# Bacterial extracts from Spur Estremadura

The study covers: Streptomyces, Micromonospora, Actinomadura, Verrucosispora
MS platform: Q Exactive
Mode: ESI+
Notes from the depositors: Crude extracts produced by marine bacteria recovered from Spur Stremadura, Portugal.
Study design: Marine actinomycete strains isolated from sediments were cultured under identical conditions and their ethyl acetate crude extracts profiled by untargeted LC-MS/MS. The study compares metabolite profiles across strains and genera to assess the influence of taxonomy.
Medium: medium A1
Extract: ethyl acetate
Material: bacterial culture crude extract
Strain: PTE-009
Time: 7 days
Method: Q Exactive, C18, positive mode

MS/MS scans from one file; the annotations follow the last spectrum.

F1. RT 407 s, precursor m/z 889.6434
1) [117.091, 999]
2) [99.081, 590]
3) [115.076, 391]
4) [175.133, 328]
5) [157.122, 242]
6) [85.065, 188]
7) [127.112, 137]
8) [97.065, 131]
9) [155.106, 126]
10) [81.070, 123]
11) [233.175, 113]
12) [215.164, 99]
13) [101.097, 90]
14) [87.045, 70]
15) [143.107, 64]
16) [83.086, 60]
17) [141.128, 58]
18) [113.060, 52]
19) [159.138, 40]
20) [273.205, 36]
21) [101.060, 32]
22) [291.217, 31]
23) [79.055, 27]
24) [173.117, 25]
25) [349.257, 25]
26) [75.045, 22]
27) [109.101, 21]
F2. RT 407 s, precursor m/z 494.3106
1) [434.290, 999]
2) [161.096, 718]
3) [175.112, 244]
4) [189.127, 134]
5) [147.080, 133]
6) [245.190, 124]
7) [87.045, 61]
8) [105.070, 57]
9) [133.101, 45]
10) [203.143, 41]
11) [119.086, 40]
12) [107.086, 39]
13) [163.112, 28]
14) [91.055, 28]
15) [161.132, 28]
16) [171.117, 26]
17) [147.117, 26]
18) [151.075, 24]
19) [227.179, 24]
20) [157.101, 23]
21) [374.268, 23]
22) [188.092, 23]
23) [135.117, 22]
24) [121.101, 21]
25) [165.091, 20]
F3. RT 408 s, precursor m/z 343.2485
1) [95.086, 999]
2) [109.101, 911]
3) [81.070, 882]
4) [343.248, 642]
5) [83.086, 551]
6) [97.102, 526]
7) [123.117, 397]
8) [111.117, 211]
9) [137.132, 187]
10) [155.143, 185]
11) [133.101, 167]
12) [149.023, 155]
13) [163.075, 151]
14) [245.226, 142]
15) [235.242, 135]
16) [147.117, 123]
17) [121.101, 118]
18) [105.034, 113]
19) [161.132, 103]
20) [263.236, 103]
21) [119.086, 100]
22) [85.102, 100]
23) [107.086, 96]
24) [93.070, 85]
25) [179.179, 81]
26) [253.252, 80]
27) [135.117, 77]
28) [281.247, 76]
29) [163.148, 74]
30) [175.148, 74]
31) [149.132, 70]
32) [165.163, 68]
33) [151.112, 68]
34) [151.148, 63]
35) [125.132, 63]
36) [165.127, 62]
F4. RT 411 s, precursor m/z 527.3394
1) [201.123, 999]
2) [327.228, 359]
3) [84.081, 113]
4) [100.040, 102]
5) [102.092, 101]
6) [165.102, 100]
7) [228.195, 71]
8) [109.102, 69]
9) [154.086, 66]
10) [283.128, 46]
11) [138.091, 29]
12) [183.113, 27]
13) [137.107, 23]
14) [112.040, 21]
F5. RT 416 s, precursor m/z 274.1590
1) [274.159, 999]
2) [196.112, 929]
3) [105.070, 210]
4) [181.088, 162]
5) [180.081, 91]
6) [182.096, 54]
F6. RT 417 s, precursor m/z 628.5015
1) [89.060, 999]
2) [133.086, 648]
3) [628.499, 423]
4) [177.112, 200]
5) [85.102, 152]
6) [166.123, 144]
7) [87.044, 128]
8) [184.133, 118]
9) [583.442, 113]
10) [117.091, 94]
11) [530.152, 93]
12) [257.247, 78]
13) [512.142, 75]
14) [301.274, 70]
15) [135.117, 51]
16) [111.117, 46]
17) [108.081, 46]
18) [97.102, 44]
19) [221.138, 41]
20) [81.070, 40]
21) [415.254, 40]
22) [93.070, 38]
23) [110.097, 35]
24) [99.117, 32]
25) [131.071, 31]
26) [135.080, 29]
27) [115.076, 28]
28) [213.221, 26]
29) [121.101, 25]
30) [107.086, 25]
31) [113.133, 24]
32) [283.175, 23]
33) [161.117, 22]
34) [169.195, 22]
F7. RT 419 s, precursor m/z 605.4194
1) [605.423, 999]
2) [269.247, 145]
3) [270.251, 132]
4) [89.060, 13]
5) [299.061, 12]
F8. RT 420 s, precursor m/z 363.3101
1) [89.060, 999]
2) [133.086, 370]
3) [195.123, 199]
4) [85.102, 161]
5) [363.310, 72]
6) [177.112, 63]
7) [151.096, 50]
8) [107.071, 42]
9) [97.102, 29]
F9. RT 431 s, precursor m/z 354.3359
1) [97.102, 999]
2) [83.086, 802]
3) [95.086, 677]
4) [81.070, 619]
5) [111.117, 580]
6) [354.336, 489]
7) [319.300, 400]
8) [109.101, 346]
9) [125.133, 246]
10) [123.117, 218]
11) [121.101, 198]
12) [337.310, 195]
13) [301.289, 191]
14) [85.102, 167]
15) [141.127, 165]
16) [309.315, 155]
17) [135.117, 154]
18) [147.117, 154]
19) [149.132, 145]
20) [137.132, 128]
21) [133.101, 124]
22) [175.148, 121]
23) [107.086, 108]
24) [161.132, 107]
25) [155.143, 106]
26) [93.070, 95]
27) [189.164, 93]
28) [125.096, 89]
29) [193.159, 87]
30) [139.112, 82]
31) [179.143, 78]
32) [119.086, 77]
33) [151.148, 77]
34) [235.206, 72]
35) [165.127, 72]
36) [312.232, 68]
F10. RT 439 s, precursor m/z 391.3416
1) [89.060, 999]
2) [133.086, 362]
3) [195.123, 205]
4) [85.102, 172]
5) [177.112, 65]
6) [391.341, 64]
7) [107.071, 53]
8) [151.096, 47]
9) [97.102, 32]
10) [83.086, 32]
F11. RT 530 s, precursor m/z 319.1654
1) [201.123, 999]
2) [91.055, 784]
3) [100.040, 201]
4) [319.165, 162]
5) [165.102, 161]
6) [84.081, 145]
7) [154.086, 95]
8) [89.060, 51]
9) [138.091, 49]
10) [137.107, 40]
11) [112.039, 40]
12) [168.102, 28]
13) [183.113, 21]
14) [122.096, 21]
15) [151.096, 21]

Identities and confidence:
F1 (889.6434): Ion formula C45H93O16+; adduct and structure open. Class: Organooxygen compounds.
Peaks:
233.175: C12H25O4+
215.164: C12H23O3+
175.133: C9H19O3+
159.138: C9H19O2+
157.122: C9H17O2+
155.106: C9H15O2+
143.107: C8H15O2+
141.128: C9H17O+
127.112: C8H15O+
117.091: C6H13O2+
115.076: C6H11O2+
113.060: C6H9O2+
101.097: C6H13O+
99.081: C6H11O+
97.065: C6H9O+
87.045: C4H7O2+
85.065: C5H9O+
83.086: C6H11+
81.070: C6H9+
F2 (494.3106): Ion formula C27H44NO7+; adduct and structure open.
Peaks:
434.290: C25H40NO5+
245.190: C17H25O+
203.143: C14H19O+
189.127: C13H17O+
175.112: C12H15O+
161.096: C11H13O+
147.080: C10H11O+
133.101: C10H13+
119.086: C9H11+
105.070: C8H9+
87.045: C4H7O2+
F3 (343.2485): Ion formula C19H35O5+; adduct and structure open.
Peaks:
343.248: precursor
281.247: C18H33O2+
263.236: C18H31O+
253.252: C17H33O+
245.226: C18H29+
235.242: C17H31+
179.179: C13H23+
175.148: C13H19+
165.163: C12H21+
165.127: C11H17O+
163.148: C12H19+
163.075: C10H11O2+
161.132: C12H17+
155.143: C10H19O+
151.148: C11H19+
151.112: C10H15O+
149.132: C11H17+
147.117: C11H15+
137.132: C10H17+
135.117: C10H15+
133.101: C10H13+
125.132: C9H17+
123.117: C9H15+
121.101: C9H13+
119.086: C9H11+
111.117: C8H15+
109.101: C8H13+
107.086: C8H11+
105.034: C7H5O+
97.102: C7H13+
95.086: C7H11+
93.070: C7H9+
85.102: C6H13+
83.086: C6H11+
81.070: C6H9+
F4 (527.3394): Likely formula C26H46N4O7 ([M+H]+, ion C26H47N4O7+).
Peaks:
228.195: C13H26NO2+
201.123: C9H17N2O3+
165.102: C9H13N2O+
154.086: C8H12NO2+
109.102: C8H13+
102.092: C5H12NO+
100.040: C4H6NO2+
84.081: C5H10N+
F5 (274.1590): Likely formula C20H19N ([M+H]+, ion C20H20N+).
Chance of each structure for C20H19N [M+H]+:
N-phenyl-2-(1-phenylethyl)aniline, CC(c1ccccc1)c1ccccc1Nc1ccccc1: 43%
CC(c1ccccc1)c1cccc(-c2ccccc2)c1N (in silico): 8%
none of these: 49%
Peaks:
274.159: precursor
196.112: C14H14N+
182.096: C13H12N+
180.081: C13H10N+
105.070: C8H9+
F6 (628.5015): Ion formula C32H70NO10+; adduct and structure open. Class: Organooxygen compounds.
Peaks:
628.499: precursor
583.442: C30H63O10+
301.274: C18H37O3+
257.247: C16H33O2+
221.138: C10H21O5+
184.133: C10H18NO2+
177.112: C8H17O4+
166.123: C10H16NO+
135.117: C10H15+
133.086: C6H13O3+
117.091: C6H13O2+
111.117: C8H15+
97.102: C7H13+
89.060: C4H9O2+
87.044: C4H7O2+
85.102: C6H13+
81.070: C6H9+
F7 (605.4194): Likely formula C30H62O10 ([M+Na]+, ion C30H62NaO10+). Class: Organooxygen compounds. Another ion of the same compound would help confirm this.
Peaks:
605.423: precursor
269.247: C17H33O2+
89.060: C4H9O2+
F8 (363.3101): Ion formula C20H43O5+; adduct and structure open. Class: Organooxygen compounds.
Peaks:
363.310: precursor
195.123: C8H19O5+
151.096: C6H15O4+
107.071: C4H11O3+
85.102: C6H13+
F9 (354.3359): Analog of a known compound (NCCCCCCCCCCCCCCCC(=O)C1CCCCC1); mass difference +15.9949, +O. That gives C22H43NO2 ([M+H]+). The scaffold is a hypothesis.
Peaks:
354.336: precursor
337.310: C22H41O2+
319.300: C22H39O+
179.143: C12H19O+
165.127: C11H17O+
149.132: C11H17+
141.127: C9H17O+
139.112: C9H15O+
135.117: C10H15+
125.133: C9H17+
125.096: C8H13O+
123.117: C9H15+
121.101: C9H13+
111.117: C8H15+
109.101: C8H13+
107.086: C8H11+
97.102: C7H13+
95.086: C7H11+
93.070: C7H9+
85.102: C6H13+
83.086: C6H11+
81.070: C6H9+
F10 (391.3416): Ion formula C22H47O5+; adduct and structure open. Class: Organooxygen compounds. May be an in-source fragment.
Peaks:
391.341: precursor
195.123: C8H19O5+
151.096: C6H15O4+
107.071: C4H11O3+
85.102: C6H13+
F11 (319.1654): Likely formula C17H22N2O4 ([M+H]+, ion C17H23N2O4+).
Chance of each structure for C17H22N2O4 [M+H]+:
Terragine B, O=C(Cc1ccccc1)N(O)CCCCCN1C(=O)CCC1=O: 44%
none of these: 56%
Peaks:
319.165: precursor
201.123: C9H17N2O3+
165.102: C9H13N2O+
154.086: C8H12NO2+
138.091: C8H12NO+
100.040: C4H6NO2+
91.055: C7H7+
84.081: C5H10N+
